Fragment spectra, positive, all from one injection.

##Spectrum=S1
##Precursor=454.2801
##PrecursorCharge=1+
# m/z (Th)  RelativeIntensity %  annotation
95.0855  40.9  C7H11+
109.1012  68.1  C8H13+
137.0960  77.1  C9H13O+
145.1011  52.1  C11H13+
147.1167  55.7  C11H15+
163.1117  98.4  C11H15O+
165.1273  93.4  C11H17O+
171.1015  65.1  C9H15O3+
213.1637  60.9  C16H21+
231.1743  73.4  C16H23O+
271.2056  100.0  C19H27O+
289.2161  69.2  C19H29O2+
299.2004  91.0
317.2110  45.0  C20H29O3+
Result: C24H40NO7+; most likely C24H36O7 as [M+NH4]+. No structure assigned. Observed at 609 s.

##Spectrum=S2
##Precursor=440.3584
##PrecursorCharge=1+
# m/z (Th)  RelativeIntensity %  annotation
81.0700  3.9
83.0857  10.0  C6H11+
85.1013  43.4  C6H13+
89.0598  100.0  C4H9O2+
99.1168  4.0
109.1012  4.9  C8H13+
133.0859  66.4  C6H13O3+
141.1637  5.8  C10H21+
177.1122  21.4  C8H17O4+
229.2162  5.9  C14H29O2+
239.1481  4.2  C10H23O6+
273.2433  4.0
283.1751  22.8  C12H27O7+
423.3315  28.2  C22H47O7+ (loss of NH3)
Result: C22H50NO7+; most likely C22H46O7 as [M+NH4]+. No structure assigned. Likely class: Organooxygen compounds. Observed at 611 s.
Candidates for C22H46O7 [M+NH4]+, with the chance of each: CCCCCCCCCCOCCOCCOCCOCCOCCOCCO: 0.44; CC(C)CCCCCCCOCCOCCOCCOCCOCCOCCO: 0.05; something else: 0.51

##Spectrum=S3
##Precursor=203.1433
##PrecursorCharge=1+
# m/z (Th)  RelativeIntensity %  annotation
79.0544  6.8  C6H7+
81.0700  21.1  C6H9+
83.0493  15.2  C5H7O+
119.0855  3.2  C9H11+ (loss of C5H8O)
121.1011  9.0  C9H13+ (loss of C5H6O)
133.1010  3.1  C10H13+ (loss of C4H6O)
145.1011  2.9  C11H13+ (loss of C3H6O)
147.0804  8.9  C10H11O+ (loss of C4H8)
157.1012  2.9  C12H13+ (loss of C2H6O)
161.0960  17.2  C11H13O+ (loss of C3H6)
170.1088  3.5  C13H14+•
175.1118  2.8  C12H15O+ (loss of C2H4)
185.1324  5.2  C14H17+ (loss of H2O)
203.1430  100.0  C14H19O+ (precursor)
Result: Composition C14H19O+; not identified further. Observed at 594 s.

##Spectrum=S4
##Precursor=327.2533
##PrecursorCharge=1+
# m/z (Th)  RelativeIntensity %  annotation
81.0700  44.5  C6H9+
85.1013  74.9  C6H13+
93.0699  39.6  C7H9+
95.0855  69.2  C7H11+
113.0960  100.0  C7H13O+
121.1011  71.9  C9H13+
139.1117  52.3  C9H15O+
147.0440  45.9
149.0961  35.9  C10H13O+
203.1067  59.4
239.1181  37.1
277.2162  92.8  C18H29O2+ (loss of CH6O2)
309.1487  97.5
309.2426  39.8  C19H33O3+ (loss of H2O)
Result: C19H35O4+; most likely C19H34O4 as [M+H]+. No structure assigned. Observed at 607 s.

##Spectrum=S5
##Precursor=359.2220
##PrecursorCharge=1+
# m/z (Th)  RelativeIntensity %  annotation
93.0698  39.3  C7H9+
107.0855  40.4  C8H11+
109.1012  100.0  C8H13+
119.0854  40.2  C9H11+
131.0854  39.0  C10H11+
143.0856  37.0  C11H11+
145.1011  51.5  C11H13+
157.1012  43.0  C12H13+
159.1168  40.9  C12H15+
183.1168  37.1  C14H15+
197.1324  45.6  C15H17+
281.1896  51.2  C20H25O+ (loss of C2H6O3)
299.2003  39.8  C20H27O2+ (loss of C2H4O2)
359.2202  93.1  C22H31O4+ (precursor)
Result: Composition C22H31O4+; not identified further. Observed at 599 s.

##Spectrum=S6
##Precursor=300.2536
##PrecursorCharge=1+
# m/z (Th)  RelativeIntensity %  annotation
81.0700  14.1  C6H9+
95.0855  14.0  C7H11+
97.1013  13.2  C7H13+
109.1013  54.8  C8H13+
121.1012  17.0  C9H13+
127.1117  83.4  C8H15O+
139.1117  46.8  C9H15O+
155.1067  21.4  C9H15O2+
156.1384  100.0  C9H18NO+
172.1332  47.1  C9H18NO2+
173.1174  52.8  C9H17O3+
254.1984  12.7
283.2262  21.0  C17H31O3+ (loss of NH3)
300.2577  12.8
Result: Composition C17H34NO3+; not identified further. Observed at 604 s.

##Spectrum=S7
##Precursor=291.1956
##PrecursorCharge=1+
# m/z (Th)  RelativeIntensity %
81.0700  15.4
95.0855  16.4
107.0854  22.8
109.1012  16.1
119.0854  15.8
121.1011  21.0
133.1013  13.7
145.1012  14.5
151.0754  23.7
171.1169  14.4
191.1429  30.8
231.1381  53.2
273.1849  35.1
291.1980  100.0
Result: Unassigned. Observed at 601 s.

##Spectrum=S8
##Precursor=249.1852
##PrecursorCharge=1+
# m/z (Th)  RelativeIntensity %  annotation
81.0701  17.4  C6H9+
95.0855  25.2  C7H11+
107.0855  21.3  C8H11+
109.1012  21.0  C8H13+
119.0855  24.5  C9H11+
121.1011  22.0  C9H13+
133.1011  28.8  C10H13+
147.1167  26.2  C11H15+
189.1276  16.1  C13H17O+ (loss of C3H8O)
189.1638  34.0  C14H21+ (loss of C2H4O2)
203.1796  17.6  C15H23+ (loss of CH2O2)
213.1636  16.3  C16H21+ (loss of 2 H2O)
231.1741  19.7  C16H23O+ (loss of H2O)
249.1850  100.0  C16H25O2+ (precursor)
Result: Composition C16H25O2+; not identified further. Observed at 601 s.

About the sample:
Source given for the study: environmental samples
Acquired on: Q Exactive
Preparation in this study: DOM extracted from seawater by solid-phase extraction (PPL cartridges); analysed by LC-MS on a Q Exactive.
Run details: material: coral reef seawater dissolved organic matter; extract: solid-phase extraction (PPL); method: Q Exactive LC-MS; setting: coral reef
Study: DOM - Curacao Coral Reef
Keywords: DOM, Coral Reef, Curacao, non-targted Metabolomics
